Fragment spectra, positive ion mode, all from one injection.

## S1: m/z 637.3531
1. 81.0701  9 [C6H9+]
2. 105.0701  8 [C8H9+]
3. 107.0857  10 [C8H11+]
4. 119.0858  10 [C9H11+]
5. 121.1015  9 [C9H13+]
6. 126.0222  65 [C2H8NO3S+]
7. 133.1014  7 [C10H13+]
8. 143.0857  7 [C11H11+]
9. 145.1016  9 [C11H13+]
10. 157.1014  10 [C12H13+]
11. 159.1172  10 [C12H15+]
12. 185.1332  9 [C14H17+]
13. 199.1492  13 [C15H19+]
14. 208.0647  10 [C7H14NO4S+]
15. 209.1326  20
16. 213.1644  8 [C16H21+]
17. 227.1434  12 [C16H19O+]
18. 319.2447  13 [C21H35S+]
19. 337.2528  28
20. 462.2680  100 [C26H40NO4S+]
21. 480.2763  22
22. 584.3032  9 [C33H46NO6S+]
What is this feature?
Likely formula C33H49NO8S ([M+NH4]+, ion C33H53N2O8S+). Class: Steroids and steroid derivatives. Confidence 0.94. RT = 7.3 min.
Ranked candidates for C33H49NO8S [M+NH4]+: CC(CCC(=O)NCCS(=O)(=O)O)C1CCC2C3C(O)CC4CC(OC(=O)c5ccccc5)CCC4(C)C3CC(O)C12C (in silico): 19%; CC(CCC(=O)NCCS(=O)(=O)O)C1CCC2C3C(O)CC4CC(O)CCC4(C)C3CC(OC(=O)c3ccccc3)C12C (in silico): 3%; not listed: 78%

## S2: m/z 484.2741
1. 67.0546  4 [C5H7+]
2. 69.0698  5 [C5H9+]
3. 81.0700  9 [C6H9+]
4. 95.0855  13 [C7H11+]
5. 123.0807  10 [C8H11O+]
6. 123.1170  6 [C9H15+]
7. 126.0222  38 [C2H8NO3S+]
8. 151.0757  100 [C9H11O2+]
9. 175.1133  6
10. 177.0913  7 [C11H13O2+]
11. 189.1280  6 [C13H17O+]
12. 191.1066  24 [C12H15O2+]
13. 205.1236  5 [C13H17O2+]
14. 346.2066  6 [C17H32NO4S+]
15. 359.2605  10 [C20H39O3S+]
16. 466.2616  5 [C25H40NO5S+]
What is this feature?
Likely formula C25H41NO6S ([M+H]+, ion C25H42NO6S+). Class: Prenol lipids. Confidence 0.99. RT = 7.0 min.
Ranked candidates for C25H41NO6S [M+H]+: Cc1c(O)cc2c(c1C)OC(C)(CCCC(C)CCCC(C)C(=O)NCCS(=O)(=O)O)CC2 (in silico): 20%; not listed: 80%

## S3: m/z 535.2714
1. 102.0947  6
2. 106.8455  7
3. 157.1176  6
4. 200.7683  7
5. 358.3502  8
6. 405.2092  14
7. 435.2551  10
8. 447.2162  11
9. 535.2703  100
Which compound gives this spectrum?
Unknown. RT = 9.0 min

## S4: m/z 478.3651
1. 83.0855  4 [C6H11+]
2. 109.1012  5 [C8H13+]
3. 136.0886  11 [C9H12O+•]
4. 137.0962  11 [C9H13O+]
5. 164.0834  26 [C10H12O2+•]
6. 165.0912  100 [C10H13O2+]
7. 166.0955  5
8. 205.1221  7 [C13H17O2+]
9. 442.3442  11 [C27H44N3O2+]
10. 460.3535  14 [C27H46N3O3+]
11. 478.3660  37 [C27H48N3O4+ precursor]
What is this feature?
Ion C27H48N3O4+; neutral C27H47N3O4, RDBE 6; structure open. RT = 8.2 min

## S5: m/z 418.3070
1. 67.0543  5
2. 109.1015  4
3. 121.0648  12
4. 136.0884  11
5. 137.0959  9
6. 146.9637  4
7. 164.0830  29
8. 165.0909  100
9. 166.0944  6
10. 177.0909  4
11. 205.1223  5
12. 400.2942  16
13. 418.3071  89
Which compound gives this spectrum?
Not annotated. RT = 8.5 min

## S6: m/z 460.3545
1. 69.0699  4 [C5H9+]
2. 109.1013  6 [C8H13+]
3. 119.0857  6 [C9H11+]
4. 121.0651  8 [C8H9O+]
5. 136.0886  10
6. 137.0964  13 [C9H13O+]
7. 149.0962  6 [C10H13O+]
8. 164.0834  31 [C10H12O2+•]
9. 165.0912  100 [C10H13O2+]
10. 166.0944  6
11. 205.1226  10 [C13H17O2+]
12. 414.3485  8 [C26H44N3O+]
13. 442.3427  15 [C27H44N3O2+]
14. 460.3549  74 [C27H46N3O3+ precursor]
Annotation?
Best formula C27H45N3O3 as [M+H]+; not identified further. RT = 9.1 min

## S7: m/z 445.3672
1. 55.0545  12 [C4H7+]
2. 57.0701  5 [C4H9+]
3. 67.0542  4 [C5H7+]
4. 69.0698  20 [C5H9+]
5. 81.0697  9 [C6H9+]
6. 83.0854  11 [C6H11+]
7. 95.0854  7 [C7H11+]
8. 97.1011  6 [C7H13+]
9. 109.1011  5 [C8H13+]
10. 137.0960  7 [C9H13O+]
11. 149.0959  9 [C10H13O+]
12. 151.0752  7
13. 163.1115  8
14. 165.0908  100 [C10H13O2+]
15. 177.0907  8
16. 191.1064  8
17. 203.1064  5
18. 205.1222  9
19. 427.3580  8
20. 445.3670  11 [C29H49O3+ precursor]
Best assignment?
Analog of alpha-TOCHOPHERYL ACETATE (CC(=O)Oc1c(C)c(C)c2c(c1C)CCC(C)(CCCC(C)CCCC(C)CCCC(C)C)O2); mass difference -28.0313, -C2H4. That gives C29H48O3 ([M+H]+). The link is tentative. RT = 8.9 min

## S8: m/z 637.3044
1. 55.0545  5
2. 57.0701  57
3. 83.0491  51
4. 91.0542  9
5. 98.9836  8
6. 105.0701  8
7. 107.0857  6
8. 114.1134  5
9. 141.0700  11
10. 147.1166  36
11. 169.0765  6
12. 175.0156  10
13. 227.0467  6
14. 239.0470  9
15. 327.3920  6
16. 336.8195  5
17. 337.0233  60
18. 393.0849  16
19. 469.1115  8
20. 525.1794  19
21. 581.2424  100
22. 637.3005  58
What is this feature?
Unknown. RT = 8.6 min

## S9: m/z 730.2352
1. 81.0336  15 [C5H5O+]
2. 109.0285  53 [C6H5O2+]
3. 127.0392  13 [C6H7O3+]
4. 135.0444  13 [C8H7O2+]
5. 137.0235  13 [C7H5O3+]
6. 151.0393  10 [C8H7O3+]
7. 155.0344  40 [C7H7O4+]
8. 165.0188  50 [C8H5O4+]
9. 169.0497  38 [C8H9O4+]
10. 179.0343  100 [C9H7O4+]
11. 197.0451  64 [C9H9O5+]
12. 391.0815  12 [C22H15O7+]
13. 455.1135  9
14. 501.1171  12
15. 515.1342  9
16. 561.1407  11
17. 593.1639  19 [C31H29O12+]
18. 611.1716  11
19. 621.1600  31 [C32H29O13+]
20. 653.1876  74 [C33H33O14+]
21. 671.1955  21 [C33H35O15+]
22. 713.2095  53 [C35H37O16+]
What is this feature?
Likely formula C35H36O16 ([M+NH4]+, ion C35H40NO16+). Confidence 0.97. RT = 7.3 min

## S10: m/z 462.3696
1. 81.0698  4 [C6H9+]
2. 109.1010  5 [C8H13+]
3. 121.0647  8 [C8H9O+]
4. 136.0881  11 [C9H12O+•]
5. 137.0960  10 [C9H13O+]
6. 164.0830  30
7. 165.0908  100 [C10H13O2+]
8. 205.1220  7 [C13H17O2+]
9. 426.3486  11 [C27H44N3O+]
10. 444.3589  48 [C27H46N3O2+]
11. 462.3691  8 [C27H48N3O3+ precursor]
Best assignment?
Best formula C27H47N3O3 as [M+H]+; not identified further. RT = 8.7 min

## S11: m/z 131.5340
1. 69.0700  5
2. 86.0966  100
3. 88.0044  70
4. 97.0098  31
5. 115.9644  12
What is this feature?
No confident match or formula. RT = 6.8 min

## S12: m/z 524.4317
1. 67.0544  5 [C5H7+]
2. 69.0699  7 [C5H9+]
3. 81.0700  17 [C6H9+]
4. 86.0964  5
5. 95.0856  10 [C7H11+]
6. 109.1012  7 [C8H13+]
7. 123.1169  6 [C9H15+]
8. 137.0963  5 [C9H13O+]
9. 149.0959  11 [C10H13O+]
10. 163.1120  8 [C11H15O+]
11. 165.0911  100 [C10H13O2+]
12. 177.0914  6 [C11H13O2+]
13. 184.0733  11 [C9H12O4+•]
14. 191.1069  6 [C12H15O2+]
15. 205.1224  13 [C13H17O2+]
16. 291.2667  4
17. 425.3403  14 [C29H45O2+]
18. 443.3519  79 [C29H47O3+]
19. 461.3626  5 [C29H49O4+]
Best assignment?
Composition C31H58NO5+; not identified further. Class: Prenol lipids. Confidence 0.96. RT = 8.1 min

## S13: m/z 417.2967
1. 55.0546  9 [C4H7+]
2. 57.0702  8 [C4H9+]
3. 60.0446  37 [C2H6NO+]
4. 67.0545  9 [C5H7+]
5. 69.0699  22 [C5H9+]
6. 70.0290  14 [C3H4NO+]
7. 71.0855  8 [C5H11+]
8. 81.0700  14 [C6H9+]
9. 83.0856  15 [C6H11+]
10. 88.0395  13 [C3H6NO2+]
11. 95.0858  8 [C7H11+]
12. 97.1014  17 [C7H13+]
13. 106.0500  98 [C3H8NO3+]
14. 116.0346  44 [C4H6NO3+]
15. 145.0610  100 [C5H9N2O3+]
16. 163.0718  12 [C5H11N2O4+]
17. 237.2211  25 [C16H29O+]
18. 266.2476  15 [C17H32NO+]
19. 284.2589  24 [C17H34NO2+]
20. 312.2535  66 [C18H34NO3+]
21. 381.2738  12 [C21H37N2O4+]
22. 399.2848  59 [C21H39N2O5+]
Annotation?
Likely formula C21H40N2O6 ([M+H]+, ion C21H41N2O6+). Class: Carboxylic acids and derivatives. Confidence 0.97. RT = 7.4 min.
Ranked candidates for C21H40N2O6 [M+H]+: CCCCCCCCCCCCCC(O)CC(=O)NCC(=O)NC(CO)C(=O)O (in silico): 15%; CC(C)CCCCCCCCCCC(O)CC(=O)NCC(=O)NC(CO)C(=O)O (in silico): 6%; not listed: 79%

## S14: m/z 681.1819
1. 53.0389  16 [C4H5+]
2. 81.0336  21 [C5H5O+]
3. 109.0286  100 [C6H5O2+]
4. 127.0394  14 [C6H7O3+]
5. 135.0443  13 [C8H7O2+]
6. 137.0236  31 [C7H5O3+]
7. 141.0548  9 [C7H9O3+]
8. 155.0341  58 [C7H7O4+]
9. 165.0184  41 [C8H5O4+]
10. 169.0499  48 [C8H9O4+]
11. 179.0342  85 [C9H7O4+]
12. 197.0448  56 [C9H9O5+]
13. 391.0821  16 [C22H15O7+]
14. 501.1156  10
15. 502.1277  11 [C28H22O9+•]
16. 561.1398  22 [C30H25O11+]
17. 571.1234  7 [C31H23O11+]
18. 579.1501  10 [C30H27O12+]
19. 589.1357  25 [C31H25O12+]
20. 621.1609  79 [C32H29O13+]
21. 639.1667  10
22. 681.1793  11 [C34H33O15+ precursor]
What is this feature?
Composition C34H33O15+; not identified further. Class: Benzopyrans. Confidence 1.00. RT = 7.4 min

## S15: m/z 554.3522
1. 55.0546  7 [C4H7+]
2. 69.0699  9 [C5H9+]
3. 81.0698  8 [C6H9+]
4. 83.0859  7 [C6H11+]
5. 93.0701  5 [C7H9+]
6. 95.0856  14 [C7H11+]
7. 108.0113  6 [C2H6NO2S+]
8. 123.0806  17 [C8H11O+]
9. 123.1152  5
10. 126.0222  51 [C2H8NO3S+]
11. 151.0756  100 [C9H11O2+]
12. 175.1127  10 [C12H15O+]
13. 177.0916  7 [C11H13O2+]
14. 189.1276  7 [C13H17O+]
15. 189.8323  4
16. 191.1065  32 [C12H15O2+]
17. 205.1222  6 [C13H17O2+]
18. 382.9846  6
19. 392.3041  5
20. 404.2838  5 [C21H42NO4S+]
21. 411.3250  10 [C28H43O2+]
22. 429.3346  10
Identity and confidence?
Likely formula C30H51NO6S ([M+H]+, ion C30H52NO6S+). Confidence 0.96. RT = 7.2 min.
Ranked candidates for C30H51NO6S [M+H]+: Cc1c(O)cc2c(c1C)OC(C)(CCCC(C)CCCC(C)CCCC(C)C(=O)NCCS(=O)(=O)O)CC2 (in silico): 20%; not listed: 80%

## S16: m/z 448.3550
1. 95.0855  6 [C7H11+]
2. 122.0725  7
3. 123.0803  9 [C8H11O+]
4. 150.0673  18 [C7H8N3O+]
5. 151.0752  100 [C9H11O2+]
6. 152.0831  7
7. 191.1064  17 [C12H15O2+]
8. 412.3324  16 [C26H42N3O+]
9. 430.3432  73 [C26H44N3O2+]
10. 448.3531  10 [C26H46N3O3+ precursor]
Best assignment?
Formula only (level 4): C26H45N3O3, [M+H]+. RT = 8.5 min

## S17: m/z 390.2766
1. 93.0700  4 [C7H9+]
2. 109.1014  6 [C8H13+]
3. 121.0647  9 [C8H9O+]
4. 136.0525  5
5. 136.0888  12 [C9H12O+•]
6. 137.0599  10 [C8H9O2+]
7. 137.0963  11 [C9H13O+]
8. 138.0675  5
9. 164.0836  38 [C10H12O2+•]
10. 165.0913  100 [C10H13O2+]
11. 177.0910  7 [C11H13O2+]
12. 205.1233  8 [C13H17O2+]
13. 344.2703  6 [C21H34N3O+]
14. 372.2637  13 [C22H34N3O2+]
15. 390.2766  85 [C22H36N3O3+ precursor]
What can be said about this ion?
Ion C22H36N3O3+; neutral C22H35N3O3, RDBE 7; structure open. RT = 8.0 min

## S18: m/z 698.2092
1. 81.0335  11 [C5H5O+]
2. 95.0494  9 [C6H7O+]
3. 109.0287  44 [C6H5O2+]
4. 123.0442  7 [C7H7O2+]
5. 127.0391  8 [C6H7O3+]
6. 135.0443  14 [C8H7O2+]
7. 137.0237  15 [C7H5O3+]
8. 151.0393  9 [C8H7O3+]
9. 155.0341  29 [C7H7O4+]
10. 165.0186  38 [C8H5O4+]
11. 169.0499  34 [C8H9O4+]
12. 179.0342  100 [C9H7O4+]
13. 197.0448  51 [C9H9O5+]
14. 391.0805  9 [C22H15O7+]
15. 469.1113  8 [C24H21O10+]
16. 501.1155  14
17. 561.1416  23 [C30H25O11+]
18. 579.1487  11 [C30H27O12+]
19. 589.1342  22 [C31H25O12+]
20. 621.1605  70 [C32H29O13+]
21. 639.1690  16 [C32H31O14+]
22. 681.1815  44 [C34H33O15+]
Annotation?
Likely formula C34H32O15 ([M+NH4]+, ion C34H36NO15+). Class: Benzopyrans. Confidence 0.99. RT = 7.3 min.
Ranked candidates for C34H32O15 [M+NH4]+: COC(=O)C12Oc3c(c(O)cc(C)c3-c3ccc4c(c3O)C(O)=C3C(=O)CC(C)C(O)C3(C(=O)OC)O4)C(O)=C1C(=O)CCC2OC(C)=O: 6%; COC(=O)C12Oc3cc(C)c(-c4ccc(O)c5c4OC4(C(=O)OC)C(C(=O)CC(C)C4OC(C)=O)C5=O)c(O)c3C(=O)C1C(=O)CCC2O: 6%; not listed: 88%

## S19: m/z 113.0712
1. 54.0343  8 [C3H4N+]
2. 65.9412  4
3. 69.0449  9 [C3H5N2+]
4. 70.0653  23 [C4H8N+]
5. 71.0605  7 [C3H7N2+]
6. 83.0606  100 [C4H7N2+]
7. 90.0012  7
8. 95.0604  6 [C5H7N2+]
9. 96.0808  26
10. 110.9639  4
11. 113.0711  25 [C5H9N2O+ precursor]
What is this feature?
Composition C5H9N2O+; not identified further. Confidence 1.00. RT = 7.3 min.
Ranked candidates for C5H8N2O [M+H]+: 2H-pyrimidin-1-ylmethanol, OCN1C=CC=NC1: 24%; N#CCCN1COC1 (in silico): 3%; not listed: 73%

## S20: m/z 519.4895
1. 57.0701  6 [C4H9+]
2. 58.0654  8 [C3H8N+]
3. 67.0545  5 [C5H7+]
4. 81.0699  30 [C6H9+]
5. 84.0809  19 [C5H10N+]
6. 95.0856  11 [C7H11+]
7. 98.0359  4
8. 123.1170  53 [C9H15+]
9. 132.0024  5
10. 154.0861  4 [C8H12NO2+]
11. 231.1399  4
12. 378.0318  4
13. 380.3527  5 [C24H46NO2+]
14. 446.3995  12 [C29H52NO2+]
15. 491.3687  4
16. 519.4891  100 [C33H63N2O2+ precursor]
Annotation?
Composition C33H63N2O2+; not identified further. Confidence 0.92. RT = 8.2 min

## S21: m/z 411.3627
1. 55.0545  4 [C4H7+]
2. 69.0699  9 [C5H9+]
3. 83.0856  8 [C6H11+]
4. 84.0809  13
5. 95.0856  10 [C7H11+]
6. 109.1019  5 [C8H13+]
7. 119.0862  6 [C9H11+]
8. 121.1015  7 [C9H13+]
9. 137.1364  5
10. 149.0964  97 [C10H13O+]
11. 174.1043  15 [C12H14O+•]
12. 175.1119  17 [C12H15O+]
13. 189.1277  100 [C13H17O+]
14. 203.1437  11 [C14H19O+]
15. 348.0706  6
16. 411.3604  18 [C29H47O+ precursor]
Identity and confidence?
The ion is best explained as C29H47O+. RT = 7.3 min

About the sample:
Organism: Mus musculus
Instrument: Q Exactive
Data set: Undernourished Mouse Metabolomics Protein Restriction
